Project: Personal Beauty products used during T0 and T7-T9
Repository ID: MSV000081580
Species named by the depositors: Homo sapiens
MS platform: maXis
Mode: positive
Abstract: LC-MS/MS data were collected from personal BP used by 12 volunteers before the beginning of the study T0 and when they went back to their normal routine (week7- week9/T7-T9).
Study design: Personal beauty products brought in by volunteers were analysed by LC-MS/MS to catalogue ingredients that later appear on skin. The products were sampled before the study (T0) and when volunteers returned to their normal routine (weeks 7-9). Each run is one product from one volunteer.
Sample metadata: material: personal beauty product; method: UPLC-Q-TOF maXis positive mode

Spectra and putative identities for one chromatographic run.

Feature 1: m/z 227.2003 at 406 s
83.0984 9
85.0985 14
93.0689 27 C7H9+
95.0838 16
97.0628 25
97.1022 16 C7H13+
109.1002 29 C8H13+
111.0790 20 C7H11O+
111.1169 22 C8H15+
115.0740 14 C6H11O2+
125.0946 27 C8H13O+
135.1162 18
139.1102 14 C9H15O+
143.1067 10 C8H15O2+
149.1327 13 C11H17+
149.8933 9
167.1811 9
191.1779 57 C14H23+
192.1796 12
209.1891 100 C14H25O+
210.1929 11
227.1993 42 C14H27O2+ (precursor)
Result: Likely formula C14H26O2 ([M+H]+, ion C14H27O2+).

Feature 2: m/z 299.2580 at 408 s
95.0848 5 C7H11+
97.1009 9 C7H13+
109.1016 10 C8H13+
111.1162 10 C8H15+
123.1166 8 C9H15+
135.1141 8
139.1506 5
149.1317 8 C11H17+
161.1320 6 C12H17+
162.1405 6
165.1635 6 C12H21+
169.1224 4 C10H17O2+
185.1336 3
193.1575 6
235.2412 6 C17H31+
245.2280 6 C18H29+
253.2503 9 C17H33O+
263.2367 6 C18H31O+
281.2487 13 C18H33O2+
282.2508 3
288.2104 3
299.2573 100 C18H35O3+ (precursor)
Result: The ion is C18H35O3+.

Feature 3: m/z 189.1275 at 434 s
119.0861 17 C9H11+
129.0724 6
130.0681 5
131.0891 8
133.0996 6
141.0689 9 C11H9+
142.0612 5
143.0857 5 C11H11+
144.0920 5
147.1167 12 C11H15+
148.1194 5
153.8869 6
156.0887 12
159.1169 6 C12H15+
160.1253 25
161.0931 7
161.1313 29 C12H17+
162.1328 8
171.1160 20 C13H15+
172.1138 5
172.9598 5
189.1275 100 C13H17O+ (precursor)
Result: The ion is C13H17O+.

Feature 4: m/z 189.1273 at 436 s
91.0577 3
105.0687 4 C8H9+
117.0680 3
119.0856 5 C9H11+
128.0639 2
131.9294 3
133.1029 11
134.1019 2
135.1155 4 C10H15+
143.0846 9 C11H11+
147.1195 10
156.0938 6
157.0946 2
159.1156 5 C12H15+
160.1241 12
161.0992 2
161.1329 24 C12H17+
162.1366 8
168.1619 2
171.1163 9 C13H15+
172.9624 2
189.1267 100 C13H17O+ (precursor)
Result: The ion is C13H17O+.

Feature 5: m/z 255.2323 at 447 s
93.0686 13 C7H9+
97.1007 22 C7H13+
109.1031 26
111.1159 13 C8H15+
123.1157 15 C9H15+
125.0949 20 C8H13O+
135.1161 22 C10H15+
137.1313 12 C10H17+
139.1115 20 C9H15O+
143.1060 12 C8H15O2+
149.1326 29
153.1278 23 C10H17O+
157.1214 13 C9H17O2+
163.1463 23
167.1422 19 C11H19O+
171.1377 14 C10H19O2+
181.1588 13 C12H21O+
199.1681 13 C12H23O2+
219.2099 82 C16H27+
237.2224 100 C16H29O+
238.2222 17
255.2329 56 C16H31O2+ (precursor)
Result: The ion is C16H31O2+.

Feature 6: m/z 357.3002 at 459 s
93.0685 7 C7H9+
97.0640 21 C6H9O+
107.0859 18 C8H11+
109.1005 8 C8H13+
111.0794 8 C7H11O+
111.1187 10
121.1003 12 C9H13+
123.1178 8 C9H15+
135.1176 26 C10H15+
149.1294 17
155.1820 7
163.1464 8
191.1794 10 C14H23+
199.1720 7
223.2049 7
247.2405 42 C18H31+
265.2543 100 C18H33O+
266.2551 16
283.2617 14 C18H35O2+
339.2884 38 C21H39O3+
340.2917 13
357.3022 17 C21H41O4+ (precursor)
Result: [M+H]+ of C21H40O4. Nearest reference: MG 18:1; the fit is partial. (monoacylglycerol)

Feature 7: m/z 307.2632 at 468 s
81.0693 17 C6H9+
83.0511 6
93.0686 13 C7H9+
95.0861 31 C7H11+
95.8551 6
97.1015 14 C7H13+
109.0997 26 C8H13+
117.0695 6 C9H9+
123.1166 17 C9H15+
133.1025 7 C10H13+
135.1196 8
137.1338 10 C10H17+
151.1474 11 C11H19+
165.1648 13 C12H21+
173.1291 9
189.1617 6
205.1627 6
208.1737 6
209.1520 6 C13H21O2+
251.2117 6
289.2588 12
307.2627 100 C20H35O2+ (precursor)
Result: The ion is C20H35O2+.

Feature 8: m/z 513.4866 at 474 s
81.0683 7
95.0849 33 C7H11+
99.0817 6 C6H11O+
109.1009 17 C8H13+
113.1324 8 C8H17+
123.1170 8 C9H15+
125.1299 6
126.1374 12
135.1133 9
137.1328 5 C10H17+
187.1651 5
221.2237 7
239.2362 100 C16H31O+
240.2382 29
250.9596 5
255.2452 5
257.2465 85 C16H33O2+
258.2512 19
275.2573 20 C16H35O3+
276.2699 5
359.2519 7
449.2291 6
Result: The ion is C32H65O4+.

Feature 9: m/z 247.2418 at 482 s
83.0837 13
93.0709 14 C7H9+
95.0840 31
107.0868 33 C8H11+
109.1004 34 C8H13+
121.1000 14 C9H13+
123.1162 12 C9H15+
124.1182 16
133.1058 14
135.1161 36 C10H15+
136.1181 10
137.1309 17
137.1685 13
149.1315 27 C11H17+
163.1477 27 C12H19+
177.1632 8 C13H21+
177.1817 9
191.1810 11 C14H23+
219.2192 20
228.8146 13
247.2429 100 C18H31+ (precursor)
Result: The ion is C18H31+.

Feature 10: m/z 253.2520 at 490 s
81.0688 39 C6H9+
83.0841 53 C6H11+
85.1001 25 C6H13+
95.0857 100 C7H11+
95.1071 21
96.0867 21
97.1004 61 C7H13+
109.1013 40 C8H13+
110.1015 19
111.1169 66 C8H15+
123.0814 26
123.1148 43
125.1332 27 C9H17+
151.1395 20
153.1637 22 C11H21+
154.1655 22
155.0356 20
165.1641 18 C12H21+
179.1397 23
189.0025 18
213.1826 18
235.2431 19 C17H31+
Result: The ion is C17H33O+.

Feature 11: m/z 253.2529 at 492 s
78.9117 15
81.0706 91 C6H9+
82.0767 19
83.0846 44 C6H11+
85.1014 63 C6H13+
91.0567 17
95.0844 100 C7H11+
97.1009 45 C7H13+
99.1155 22 C7H15+
109.1018 52 C8H13+
113.0628 29
123.1195 20
137.1330 31 C10H17+
141.0917 26
152.1535 20
174.9898 27
197.0652 15
212.0152 13
235.2393 23
238.0236 14
250.0665 21
253.2547 18 C17H33O+ (precursor)
Result: The ion is C17H33O+.
Possible structures for C17H34O2 [M+H-H2O]+ (probability): 5-hydroxyheptadecan-2-one, CCCCCCCCCCCCC(O)CCC(C)=O (17%); 2-hydroxyheptadecan-4-one, CCCCCCCCCCCCCC(=O)CC(C)O (5%); other (78%)

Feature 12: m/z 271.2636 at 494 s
83.0858 6 C6H11+
84.0864 3
85.1004 3 C6H13+
89.0590 6
97.1023 4 C7H13+
101.0584 3 C5H9O2+
103.0757 8 C5H11O2+
104.0765 3
109.1017 3 C8H13+
111.0795 4 C7H11O+
117.0922 4 C6H13O2+
121.1002 3 C9H13+
125.0967 3 C8H13O+
135.1146 2
139.1108 2 C9H15O+
149.1347 2
167.1396 2
186.0844 2
187.1668 3
199.0767 2
215.2005 2 C13H27O2+
271.2632 100 C17H35O2+ (precursor)
Result: Likely formula C17H34O2 ([M+H]+, ion C17H35O2+). Class: Fatty Acyls.

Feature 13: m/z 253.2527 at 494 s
81.0695 42 C6H9+
83.0853 28 C6H11+
84.0925 9
85.1016 31 C6H13+
95.0847 100 C7H11+
97.0520 11
97.1000 35 C7H13+
99.0819 11
99.1164 14 C7H15+
99.1332 11
109.1014 55 C8H13+
110.1064 9
111.1205 14
113.1325 17 C8H17+
123.1159 43 C9H15+
125.1316 11 C9H17+
137.1323 9 C10H17+
151.1497 11
153.1678 9
179.1800 10 C13H23+
235.2431 16 C17H31+
253.2557 26
Result: The ion is C17H33O+.
Possible structures for C17H34O2 [M+H-H2O]+ (probability): 5-hydroxyheptadecan-2-one, CCCCCCCCCCCCC(O)CCC(C)=O (18%); 2-hydroxyheptadecan-4-one, CCCCCCCCCCCCCC(=O)CC(C)O (5%); other (77%)

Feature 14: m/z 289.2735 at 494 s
89.0587 16
101.0605 11 C5H9O2+
103.0763 12 C5H11O2+
109.1007 13 C8H13+
110.1039 9
111.0823 7
127.1465 10
134.9679 13
139.1126 8 C9H15O+
149.1295 10
158.1306 9
163.1472 10
173.1509 13
230.0704 9
248.0990 8
271.2627 100 C17H35O2+
271.3030 21
271.3304 10
272.2681 31
272.9210 10
275.2644 13
289.2725 28 C17H37O3+ (precursor)
Result: The ion is C17H37O3+. This ion alone may not settle the call.

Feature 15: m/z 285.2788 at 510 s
83.0838 3
85.0999 2 C6H13+
89.0589 5
95.0839 3
97.0648 2 C6H9O+
101.0604 4 C5H9O2+
103.0746 6 C5H11O2+
109.0999 2 C8H13+
115.0748 2 C6H11O2+
117.0915 3 C6H13O2+
125.0966 2 C8H13O+
135.1131 3
149.1297 3
154.1315 2
157.1227 2 C9H17O2+
159.1382 2 C9H19O2+
167.1423 3
181.1583 2
187.1715 2
201.1803 2
215.1991 2 C13H27O2+
285.2789 100 C18H37O2+ (precursor)
Result: The ion is C18H37O2+. Class: Fatty Acyls.
